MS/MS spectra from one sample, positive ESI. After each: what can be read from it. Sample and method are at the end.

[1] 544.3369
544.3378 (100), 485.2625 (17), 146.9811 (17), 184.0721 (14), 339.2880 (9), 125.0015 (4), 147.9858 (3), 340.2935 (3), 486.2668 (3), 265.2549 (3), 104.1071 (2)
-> Likely formula C26H52NO7P ([M+Na]+, ion C26H52NNaO7P+). Estimated probability 0.93. RT 467 s.
Peak formulas, by exact mass: 104.1071 C5H14NO+ | 485.2625 C23H43NaO7P+ (C3H9N lost) | 544.3378 precursor

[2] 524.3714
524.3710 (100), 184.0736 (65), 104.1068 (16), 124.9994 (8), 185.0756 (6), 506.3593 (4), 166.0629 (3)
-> lysophosphatidylcholine; LPC 18:0; C26H54NO7P; [M+H]+. RT 509 s.
Peak formulas, by exact mass: 104.1068 C5H14NO+ | 166.0629 C5H13NO3P+ | 506.3593 C26H53NO6P+ (H2O lost) | 524.3710 precursor

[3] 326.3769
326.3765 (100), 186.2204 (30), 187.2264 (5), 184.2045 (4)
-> [M]+ of C22H48N: Didecyl-dimethylammonium, CCCCCCCCCC[N+](C)(C)CCCCCCCCCC, or an isomer much like it. Class: Organonitrogen compounds. Estimated probability 0.96. RT 543 s.
Peak formulas, by exact mass: 184.2045 C12H26N+ | 186.2204 C12H28N+ | 326.3765 precursor
Possible structures for C22H48N [M]+ (probability): Didecyl-dimethylammonium, CCCCCCCCCC[N+](C)(C)CCCCCCCCCC (96%) | something else (4%)

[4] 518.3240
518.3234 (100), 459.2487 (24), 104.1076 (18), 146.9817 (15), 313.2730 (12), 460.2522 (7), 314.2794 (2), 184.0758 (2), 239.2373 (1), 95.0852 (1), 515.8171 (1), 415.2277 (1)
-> C24H50NO7P, [M+Na]+: LPC 16:0 or an isomer (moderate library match). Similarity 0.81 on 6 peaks. RT 463 s.
Peak formulas, by exact mass: 95.0852 C7H11+ | 104.1076 C5H14NO+ | 313.2730 C19H37O3+ | 459.2487 C21H41NaO7P+ (C3H9N lost)

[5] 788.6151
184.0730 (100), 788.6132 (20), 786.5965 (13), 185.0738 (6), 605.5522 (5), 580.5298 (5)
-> Lipid: PC 36:1 (C44H86NO8P, [M+H]+). RT 672 s.
Peak formulas, by exact mass: 580.5298 C36H70NO4+ | 788.6132 precursor

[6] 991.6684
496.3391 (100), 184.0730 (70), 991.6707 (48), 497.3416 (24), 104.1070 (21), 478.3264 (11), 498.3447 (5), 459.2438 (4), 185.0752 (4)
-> The ion is C48H101N2O14P2+. Estimated probability 0.98. RT 460 s.
Peak formulas, by exact mass: 104.1070 C5H14NO+ | 478.3264 C24H49NO6P+ | 991.6707 precursor

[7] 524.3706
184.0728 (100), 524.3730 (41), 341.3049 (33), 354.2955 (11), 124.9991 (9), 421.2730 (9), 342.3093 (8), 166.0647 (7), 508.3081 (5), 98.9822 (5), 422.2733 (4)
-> The ion is C26H55NO7P+. Class: Glycerophospholipids. Estimated probability 1.00. RT 499 s.
Peak formulas, by exact mass: 166.0647 C12H8N+ | 341.3049 C21H41O3+ | 524.3730 precursor

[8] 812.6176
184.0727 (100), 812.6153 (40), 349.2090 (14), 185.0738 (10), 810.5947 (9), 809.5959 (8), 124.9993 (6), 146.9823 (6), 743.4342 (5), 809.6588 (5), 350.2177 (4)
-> [M+H]+ of PC 38:3, C46H86NO8P. Estimated probability 0.97. RT 587 s.

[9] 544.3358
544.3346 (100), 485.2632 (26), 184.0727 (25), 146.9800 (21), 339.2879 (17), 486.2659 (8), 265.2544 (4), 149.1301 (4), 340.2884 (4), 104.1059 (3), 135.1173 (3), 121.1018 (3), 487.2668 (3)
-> The ion is C26H52NNaO7P+. Class: Glycerophospholipids. Estimated probability 0.95. RT 466 s.
Peak formulas, by exact mass: 104.1059 C5H14NO+ | 121.1018 C9H13+ | 135.1173 C10H15+ | 485.2632 C23H43NaO7P+ (C3H9N lost) | 544.3346 precursor

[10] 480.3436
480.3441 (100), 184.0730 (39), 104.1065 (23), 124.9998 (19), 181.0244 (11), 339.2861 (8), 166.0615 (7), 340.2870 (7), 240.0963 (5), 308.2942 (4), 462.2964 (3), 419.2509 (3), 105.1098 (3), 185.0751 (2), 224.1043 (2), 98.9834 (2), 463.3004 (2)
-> Likely formula C24H50NO6P ([M+H]+, ion C24H51NO6P+). Estimated probability 0.96. RT 477 s.
Peak formulas, by exact mass: 98.9834 H4O4P+ | 104.1065 C5H14NO+ | 166.0615 C5H13NO3P+ | 181.0244 C5H10O5P+ | 224.1043 C8H19NO4P+ | 308.2942 C20H38NO+ | 339.2861 C21H39O3+ | 480.3441 precursor

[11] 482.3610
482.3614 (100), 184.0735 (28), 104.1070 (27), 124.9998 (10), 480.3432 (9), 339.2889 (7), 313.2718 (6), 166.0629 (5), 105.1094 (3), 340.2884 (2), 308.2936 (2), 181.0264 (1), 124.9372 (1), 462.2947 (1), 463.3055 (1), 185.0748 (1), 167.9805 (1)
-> Tentative: LPC O-16:0 (C24H52NO6P, [M+H]+). The spectrum gives chain length, not branching or attachment site. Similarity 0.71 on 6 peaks. RT 473 s.
Peak formulas, by exact mass: 104.1070 C5H14NO+ | 181.0264 C5H10O5P+ | 482.3614 precursor

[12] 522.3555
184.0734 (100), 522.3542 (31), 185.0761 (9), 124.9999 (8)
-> Lipid: LPC 18:1 (C26H52NO7P, [M+H]+). The chain is known only by its carbons and double bonds. RT 469 s.

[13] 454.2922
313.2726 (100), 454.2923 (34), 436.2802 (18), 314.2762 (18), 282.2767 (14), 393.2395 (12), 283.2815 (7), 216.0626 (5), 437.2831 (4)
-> [M+H]+ of LPE 16:0, C21H44NO7P (rule-based lipid annotation). RT 457 s.
Peak formulas, by exact mass: 216.0626 C5H15NO6P+ | 282.2767 C18H36NO+ | 313.2726 C19H37O3+ | 393.2395 C19H38O6P+ (C2H7NO lost) | 436.2802 C21H43NO6P+ (H2O lost) | 454.2923 precursor

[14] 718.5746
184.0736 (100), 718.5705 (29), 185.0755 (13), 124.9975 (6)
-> Likely formula C40H80NO7P ([M+H]+, ion C40H81NO7P+). Class: Glycerophospholipids. Estimated probability 0.99. RT 632 s.

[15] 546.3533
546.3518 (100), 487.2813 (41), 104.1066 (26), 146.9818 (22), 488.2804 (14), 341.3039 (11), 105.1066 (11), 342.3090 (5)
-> C26H54NO7P, seen as [M+Na]+: LPC 18:0. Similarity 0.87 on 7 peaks. RT 506 s.
Peak formulas, by exact mass: 104.1066 C5H14NO+ | 341.3039 C21H41O3+ | 546.3518 precursor

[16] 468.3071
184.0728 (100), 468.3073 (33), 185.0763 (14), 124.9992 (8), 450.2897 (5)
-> The ion is C22H47NO7P+. Class: Glycerophospholipids. Estimated probability 1.00. RT 410 s.

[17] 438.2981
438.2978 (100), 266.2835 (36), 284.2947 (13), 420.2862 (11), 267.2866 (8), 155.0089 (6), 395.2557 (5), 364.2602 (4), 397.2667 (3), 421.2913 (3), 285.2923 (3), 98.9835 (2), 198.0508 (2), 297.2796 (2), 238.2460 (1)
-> Level 3: C21H44NO6P | [M+H]+ | LPE O-16:1 or isomer. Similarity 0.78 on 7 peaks. RT 472 s.
Peak formulas, by exact mass: 98.9835 H4O4P+ | 155.0089 C3H8O5P+ | 198.0508 C5H13NO5P+ | 266.2835 C18H36N+ | 284.2947 C18H38NO+ | 364.2602 C18H39NO4P+ (C3H6O2 lost) | 420.2862 C21H43NO5P+ (H2O lost) | 438.2978 precursor

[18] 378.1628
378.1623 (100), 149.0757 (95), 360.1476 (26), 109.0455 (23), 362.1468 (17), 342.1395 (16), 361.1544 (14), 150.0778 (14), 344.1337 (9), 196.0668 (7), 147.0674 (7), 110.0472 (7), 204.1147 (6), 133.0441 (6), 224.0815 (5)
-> C21H25ClFNO2, seen as [M+H]+; assigned to Reduced haloperidol, OC(CCCN1CCC(O)(c2ccc(Cl)cc2)CC1)c1ccc(F)cc1. Estimated probability 0.98. RT 289 s.
Peak formulas, by exact mass: 133.0441 C9H6F+ | 149.0757 C10H10F+ | 204.1147 C10H19ClNO+ | 224.0815 C12H15ClNO+ | 342.1395 C21H22ClFN+ (2 H2O lost) | 378.1623 precursor
Possible structures for C21H25ClFNO2 [M+H]+ (probability): Reduced haloperidol, OC(CCCN1CCC(O)(c2ccc(Cl)cc2)CC1)c1ccc(F)cc1 (98%) | something else (2%)

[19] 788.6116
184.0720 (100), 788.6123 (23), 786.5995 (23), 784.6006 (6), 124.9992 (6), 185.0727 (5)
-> Fragments are those of a phosphatidylcholine. Mass fits PC 36:1, C44H86NO8P, as [M+H]+. Sum composition; the individual chains are not resolved. RT 619 s.

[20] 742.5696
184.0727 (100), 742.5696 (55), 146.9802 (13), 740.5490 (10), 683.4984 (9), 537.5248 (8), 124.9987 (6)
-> The ion is C40H82NNaO7P+. This ion alone may not settle the call. Estimated probability 0.95. RT 671 s.
Peak formulas, by exact mass: 683.4984 C37H73NaO7P+ (C3H9N lost) | 742.5696 precursor

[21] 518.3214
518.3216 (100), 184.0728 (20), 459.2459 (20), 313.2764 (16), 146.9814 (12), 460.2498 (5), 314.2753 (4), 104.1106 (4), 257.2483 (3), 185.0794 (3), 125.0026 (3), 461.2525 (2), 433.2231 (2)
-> The ion is C24H50NNaO7P+. Class: Glycerophospholipids. Estimated probability 1.00. RT 452 s.
Peak formulas, by exact mass: 185.0794 C9H13O4+ | 257.2483 C16H33O2+ | 313.2764 C22H35N+• | 459.2459 C21H41NaO7P+ (C3H9N lost) | 518.3216 precursor

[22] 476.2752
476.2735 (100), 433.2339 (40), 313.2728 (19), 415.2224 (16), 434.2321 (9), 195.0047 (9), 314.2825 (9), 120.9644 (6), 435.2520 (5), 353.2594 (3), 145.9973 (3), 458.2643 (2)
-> LPE 16:0, C21H44NO7P, [M+Na]+ (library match). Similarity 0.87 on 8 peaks. RT 459 s.
Peak formulas, by exact mass: 145.9973 C2H6NNaO3P+ | 313.2728 C19H37O3+ | 415.2224 C19H37NaO6P+ (C2H7NO lost) | 433.2339 C19H39NaO7P+ (C2H5N lost) | 458.2643 C21H42NNaO6P+ (H2O lost) | 476.2735 precursor

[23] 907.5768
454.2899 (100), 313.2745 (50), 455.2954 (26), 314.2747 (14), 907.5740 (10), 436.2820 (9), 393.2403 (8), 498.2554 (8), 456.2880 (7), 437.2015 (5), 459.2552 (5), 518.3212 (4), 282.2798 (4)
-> The ion is C42H89N2O14P2+. Estimated probability 1.00. RT 459 s.
Peak formulas, by exact mass: 282.2798 C18H36NO+ | 454.2899 C21H45NO7P+ | 907.5740 precursor

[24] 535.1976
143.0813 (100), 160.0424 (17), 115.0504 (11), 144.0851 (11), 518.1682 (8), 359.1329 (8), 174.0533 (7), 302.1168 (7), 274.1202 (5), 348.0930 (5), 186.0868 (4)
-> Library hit: piperacillin; C23H27N5O7S; [M+NH4]+; CCN1CCN(C(=O)NC(C(=O)NC2C(=O)N3C2SC(C)(C)C3C(=O)O)c2ccccc2)C(=O)C1=O. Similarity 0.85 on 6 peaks. RT 295 s.
Peak formulas, by exact mass: 143.0813 C6H11N2O2+ | 160.0424 C6H10NO2S+ | 186.0868 C7H12N3O3+

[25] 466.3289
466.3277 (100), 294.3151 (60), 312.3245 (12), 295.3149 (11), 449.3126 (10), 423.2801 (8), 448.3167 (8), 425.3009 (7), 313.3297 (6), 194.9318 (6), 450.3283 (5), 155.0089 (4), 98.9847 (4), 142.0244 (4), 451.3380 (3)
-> Likely formula C23H48NO6P ([M+H]+, ion C23H49NO6P+). Class: Glycerophospholipids. Estimated probability 0.94. RT 519 s.
Peak formulas, by exact mass: 98.9847 H4O4P+ | 155.0089 C3H8O5P+ | 294.3151 C20H40N+ | 312.3245 C20H42NO+ | 425.3009 C21H46O6P+ (C2H3N lost) | 448.3167 C23H47NO5P+ (H2O lost) | 466.3277 precursor
Possible structures for C23H48NO6P [M+H]+ (probability): CCCCCCCCC=CCCCCCCCCNCCOP(=O)(O)OCC(O)CO (in silico) (9%) | something else (91%)

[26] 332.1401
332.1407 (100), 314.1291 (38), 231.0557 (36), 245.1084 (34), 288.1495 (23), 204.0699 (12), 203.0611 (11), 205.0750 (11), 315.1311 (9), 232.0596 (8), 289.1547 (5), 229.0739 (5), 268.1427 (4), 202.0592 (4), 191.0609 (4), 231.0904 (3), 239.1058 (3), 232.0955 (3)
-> Likely formula C17H18FN3O3 ([M+H]+, ion C17H19FN3O3+). Class: Quinolines and derivatives. Estimated probability 0.98. RT 204 s.
Peak formulas, by exact mass: 191.0609 C10H8FN2O+ | 202.0592 C10H8N3O2+ | 203.0611 C11H8FN2O+ | 204.0699 C11H9FN2O+• | 205.0750 C14H9N2+ | 229.0739 C16H9N2+ | 231.0557 C12H8FN2O2+ | 231.0904 C16H11N2+ | 232.0955 C13H14NO3+ | 245.1084 C14H14FN2O+ (C3H5NO2 lost) | 268.1427 C16H18N3O+ (CHFO2 lost) | 288.1495 C16H19FN3O+ (CO2 lost) | 314.1291 C17H17FN3O2+ (H2O lost) | 332.1407 precursor

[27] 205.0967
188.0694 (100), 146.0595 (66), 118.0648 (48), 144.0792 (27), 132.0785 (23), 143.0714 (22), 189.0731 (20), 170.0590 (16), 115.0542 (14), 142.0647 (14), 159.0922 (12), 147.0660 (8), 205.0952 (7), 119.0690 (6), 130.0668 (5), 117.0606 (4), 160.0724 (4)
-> Putatively Tryptophan (C11H12N2O2, [M+H]+): NC(Cc1c[nH]c2ccccc12)C(=O)O. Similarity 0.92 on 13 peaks. RT 116 s.
Peak formulas, by exact mass: 115.0542 C9H7+ (C2H6N2O2 lost) | 118.0648 C8H8N+ (C3H5NO2 lost) | 142.0647 C10H8N+ (CH5NO2 lost) | 146.0595 C9H8NO+ (C2H5NO lost) | 170.0590 C11H8NO+ (H2O + NH3 lost) | 188.0694 C11H10NO2+ (NH3 lost) | 205.0952 precursor

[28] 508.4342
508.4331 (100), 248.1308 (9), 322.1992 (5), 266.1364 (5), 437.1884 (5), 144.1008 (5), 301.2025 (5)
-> Unassigned. RT 624 s.

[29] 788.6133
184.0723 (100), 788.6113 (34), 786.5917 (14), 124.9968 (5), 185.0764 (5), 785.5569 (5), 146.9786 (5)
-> Likely formula C44H86NO8P ([M+H]+, ion C44H87NO8P+). Class: Glycerophospholipids. Estimated probability 0.96. RT 671 s.

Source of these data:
Organism: Homo sapiens
Mass spectrometer: maXis
Sample metadata: extract: ethyl acetate:methanol:water 2:2:1; material: lung tissue; clinical group: cystic fibrosis
Study: Cystic Fibrosis Human lung tissue
